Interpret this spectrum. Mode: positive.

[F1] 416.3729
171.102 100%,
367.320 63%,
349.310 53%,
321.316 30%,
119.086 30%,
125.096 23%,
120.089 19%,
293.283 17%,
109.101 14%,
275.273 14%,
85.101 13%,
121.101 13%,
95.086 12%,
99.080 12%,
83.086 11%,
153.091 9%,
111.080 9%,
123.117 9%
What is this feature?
C24H50NO4+; most likely C24H46O4 as [M+NH4]+. No structure assigned. Retention time: 6.9 min.
Annotated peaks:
- 83.086 C6H11+
- 85.101 C6H13+
- 95.086 C7H11+
- 99.080 C6H11O+
- 109.101 C8H13+
- 111.080 C7H11O+
- 119.086 C9H11+
- 121.101 C9H13+
- 123.117 C9H15+
- 125.096 C8H13O+
- 153.091 C9H13O2+
- 171.102 C9H15O3+
- 321.316 C22H41O+ (C2H9NO3 lost)
- 349.310 C23H41O2+ (CH9NO2 lost)
- 367.320 C23H43O3+ (CH7NO lost)

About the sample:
Source: Homo sapiens
Acquired on: Q Exactive
Preparation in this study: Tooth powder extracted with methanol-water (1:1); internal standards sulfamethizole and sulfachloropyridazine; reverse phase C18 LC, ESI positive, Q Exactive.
Clinical group: no disease reported
Method: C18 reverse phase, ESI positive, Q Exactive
Extract: methanol-water (1:1)
Material: tooth powder
Dataset: phase2 1000 teeth
Accession: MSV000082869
